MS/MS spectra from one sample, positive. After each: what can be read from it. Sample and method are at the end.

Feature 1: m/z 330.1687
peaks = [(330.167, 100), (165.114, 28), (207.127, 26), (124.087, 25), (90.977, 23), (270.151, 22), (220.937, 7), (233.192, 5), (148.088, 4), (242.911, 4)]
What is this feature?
Unknown. Eluted at 4.3 min.

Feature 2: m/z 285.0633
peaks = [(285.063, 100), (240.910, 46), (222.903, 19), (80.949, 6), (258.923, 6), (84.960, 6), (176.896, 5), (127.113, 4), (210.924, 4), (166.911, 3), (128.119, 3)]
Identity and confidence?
Unknown. Eluted at 4.5 min.

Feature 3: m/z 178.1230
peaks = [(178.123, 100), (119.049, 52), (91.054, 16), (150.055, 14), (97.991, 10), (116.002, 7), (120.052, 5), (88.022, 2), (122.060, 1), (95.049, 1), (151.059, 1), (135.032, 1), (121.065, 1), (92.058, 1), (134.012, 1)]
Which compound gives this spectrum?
Composition C11H16NO+; not identified further. Eluted at 4.8 min.
Peak assignments: 178.123: C11H16NO+ (precursor); 119.049: C8H7O+ loss of C3H9N; 91.054: C7H7+ loss of C4H9NO

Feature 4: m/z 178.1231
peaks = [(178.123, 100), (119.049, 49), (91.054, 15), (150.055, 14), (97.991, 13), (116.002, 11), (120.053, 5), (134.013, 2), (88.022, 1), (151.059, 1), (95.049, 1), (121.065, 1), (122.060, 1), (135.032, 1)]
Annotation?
Composition C11H16NO+; not identified further. Eluted at 4.3 min.
Peak assignments: 178.123: C11H16NO+ (precursor); 119.049: C8H7O+ loss of C3H9N; 91.054: C7H7+ loss of C4H9NO

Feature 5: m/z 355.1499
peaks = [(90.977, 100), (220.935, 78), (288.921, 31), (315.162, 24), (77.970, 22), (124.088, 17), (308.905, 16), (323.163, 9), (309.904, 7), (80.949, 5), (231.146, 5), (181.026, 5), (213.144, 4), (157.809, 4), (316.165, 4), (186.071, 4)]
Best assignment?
No annotation. Eluted at 4.6 min.

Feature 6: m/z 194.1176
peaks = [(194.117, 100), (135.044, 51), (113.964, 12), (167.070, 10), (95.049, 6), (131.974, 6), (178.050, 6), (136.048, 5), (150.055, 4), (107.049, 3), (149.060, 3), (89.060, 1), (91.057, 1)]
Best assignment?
Composition C11H16NO2+; not identified further. Eluted at 5.1 min.
Peak assignments: 194.117: C11H16NO2+ (precursor); 150.055: C8H8NO2+ loss of C3H8; 149.060: C9H9O2+ loss of C2H7N; 135.044: C8H7O2+ loss of C3H9N; 107.049: C7H7O+ loss of C4H9NO; 95.049: C6H7O+ loss of C5H9NO

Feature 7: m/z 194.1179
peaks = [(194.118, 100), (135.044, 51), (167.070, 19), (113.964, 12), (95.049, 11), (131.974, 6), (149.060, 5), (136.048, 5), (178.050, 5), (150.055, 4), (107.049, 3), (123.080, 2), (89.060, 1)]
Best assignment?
Composition C11H16NO2+; not identified further. Eluted at 5.0 min.
Peak assignments: 194.118: C11H16NO2+ (precursor); 150.055: C8H8NO2+ loss of C3H8; 149.060: C9H9O2+ loss of C2H7N; 135.044: C8H7O2+ loss of C3H9N; 107.049: C7H7O+ loss of C4H9NO; 95.049: C6H7O+ loss of C5H9NO

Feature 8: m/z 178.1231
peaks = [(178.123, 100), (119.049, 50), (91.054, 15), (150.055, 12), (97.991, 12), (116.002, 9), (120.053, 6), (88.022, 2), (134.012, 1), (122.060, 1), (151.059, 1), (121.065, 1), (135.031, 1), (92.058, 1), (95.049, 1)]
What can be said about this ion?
Composition C11H16NO+; not identified further. Eluted at 4.5 min.
Peak assignments: 178.123: C11H16NO+ (precursor); 119.049: C8H7O+ loss of C3H9N; 91.054: C7H7+ loss of C4H9NO

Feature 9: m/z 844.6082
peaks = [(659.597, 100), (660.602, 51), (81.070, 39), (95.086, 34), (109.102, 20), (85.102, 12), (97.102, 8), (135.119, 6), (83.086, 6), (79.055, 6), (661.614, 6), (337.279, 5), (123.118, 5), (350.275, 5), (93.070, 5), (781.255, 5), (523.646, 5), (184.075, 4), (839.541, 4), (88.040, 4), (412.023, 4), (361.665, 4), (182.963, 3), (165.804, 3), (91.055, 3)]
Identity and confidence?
[M+H]+ of PS 40:2, C46H86NO10P (rule-based lipid annotation). Only the total of carbons and double bonds is known. Eluted at 5.0 min.
Peak assignments: 661.614: C43H81O4+; 660.602: C39H83NO4P+; 659.597: C43H79O4+; 109.102: C8H13+; 97.102: C7H13+; 95.086: C7H11+; 93.070: C7H9+; 85.102: C6H13+; 83.086: C6H11+; 81.070: C6H9+; 79.055: C6H7+

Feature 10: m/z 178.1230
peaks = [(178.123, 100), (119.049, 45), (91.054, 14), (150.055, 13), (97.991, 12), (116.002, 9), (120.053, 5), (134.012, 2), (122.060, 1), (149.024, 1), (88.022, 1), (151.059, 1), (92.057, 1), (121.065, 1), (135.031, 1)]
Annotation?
Composition C11H16NO+; not identified further. Eluted at 4.4 min.
Peak assignments: 178.123: C11H16NO+ (precursor); 119.049: C8H7O+ loss of C3H9N; 91.054: C7H7+ loss of C4H9NO

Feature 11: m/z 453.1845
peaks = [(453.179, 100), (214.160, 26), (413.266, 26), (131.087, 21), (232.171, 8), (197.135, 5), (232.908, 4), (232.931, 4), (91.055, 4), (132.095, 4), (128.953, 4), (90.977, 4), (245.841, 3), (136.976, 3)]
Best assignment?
No annotation. Eluted at 4.8 min.

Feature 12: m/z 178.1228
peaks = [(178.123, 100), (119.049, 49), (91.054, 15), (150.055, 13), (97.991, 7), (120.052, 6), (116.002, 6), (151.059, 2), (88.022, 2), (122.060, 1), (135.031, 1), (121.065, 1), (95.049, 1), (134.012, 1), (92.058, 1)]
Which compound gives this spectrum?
Composition C11H16NO+; not identified further. Eluted at 4.9 min.
Peak assignments: 178.123: C11H16NO+ (precursor); 119.049: C8H7O+ loss of C3H9N; 91.054: C7H7+ loss of C4H9NO

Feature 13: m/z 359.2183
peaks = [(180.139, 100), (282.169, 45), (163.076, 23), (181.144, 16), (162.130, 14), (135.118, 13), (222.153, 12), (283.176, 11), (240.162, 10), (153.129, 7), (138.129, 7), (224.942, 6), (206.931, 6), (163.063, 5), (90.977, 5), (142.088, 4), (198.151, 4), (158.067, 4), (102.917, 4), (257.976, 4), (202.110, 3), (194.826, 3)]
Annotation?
Unknown. Eluted at 4.4 min.

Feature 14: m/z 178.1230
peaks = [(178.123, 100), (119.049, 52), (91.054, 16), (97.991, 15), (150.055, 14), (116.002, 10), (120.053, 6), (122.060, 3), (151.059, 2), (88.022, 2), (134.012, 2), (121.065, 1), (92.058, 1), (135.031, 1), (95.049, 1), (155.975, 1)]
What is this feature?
Composition C11H16NO+; not identified further. Eluted at 4.2 min.
Peak assignments: 178.123: C11H16NO+ (precursor); 122.060: C7H8NO+ loss of C4H8; 119.049: C8H7O+ loss of C3H9N; 91.054: C7H7+ loss of C4H9NO

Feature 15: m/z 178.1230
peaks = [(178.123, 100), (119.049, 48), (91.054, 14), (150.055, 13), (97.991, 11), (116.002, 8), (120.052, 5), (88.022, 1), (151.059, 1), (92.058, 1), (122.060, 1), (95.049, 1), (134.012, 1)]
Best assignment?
Composition C11H16NO+; not identified further. Eluted at 4.7 min.
Peak assignments: 178.123: C11H16NO+ (precursor); 119.049: C8H7O+ loss of C3H9N; 91.054: C7H7+ loss of C4H9NO

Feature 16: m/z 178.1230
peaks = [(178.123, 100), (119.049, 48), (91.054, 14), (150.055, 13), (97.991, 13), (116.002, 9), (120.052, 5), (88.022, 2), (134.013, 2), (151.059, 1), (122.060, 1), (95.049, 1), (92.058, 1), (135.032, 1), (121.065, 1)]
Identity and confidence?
Composition C11H16NO+; not identified further. Eluted at 4.6 min.
Peak assignments: 178.123: C11H16NO+ (precursor); 119.049: C8H7O+ loss of C3H9N; 91.054: C7H7+ loss of C4H9NO

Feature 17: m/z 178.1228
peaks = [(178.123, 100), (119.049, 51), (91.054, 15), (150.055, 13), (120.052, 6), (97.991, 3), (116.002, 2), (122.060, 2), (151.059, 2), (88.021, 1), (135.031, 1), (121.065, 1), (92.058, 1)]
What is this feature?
Composition C11H16NO+; not identified further. Eluted at 5.1 min.
Peak assignments: 178.123: C11H16NO+ (precursor); 119.049: C8H7O+ loss of C3H9N; 91.054: C7H7+ loss of C4H9NO

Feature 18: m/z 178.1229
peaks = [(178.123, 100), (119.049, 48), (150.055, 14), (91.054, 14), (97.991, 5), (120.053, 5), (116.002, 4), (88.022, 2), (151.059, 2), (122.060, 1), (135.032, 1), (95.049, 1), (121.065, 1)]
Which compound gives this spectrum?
Composition C11H16NO+; not identified further. Eluted at 5.0 min.
Peak assignments: 178.123: C11H16NO+ (precursor); 119.049: C8H7O+ loss of C3H9N; 91.054: C7H7+ loss of C4H9NO

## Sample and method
Sample origin: Zea mays
Acquired on: Q-Exactive
Preparation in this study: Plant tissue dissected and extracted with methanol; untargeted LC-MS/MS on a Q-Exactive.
Material: corn plant tissue
Treatment: untreated control
Extract: methanol
Study: Corn-Bacillus Interaction V
Tags: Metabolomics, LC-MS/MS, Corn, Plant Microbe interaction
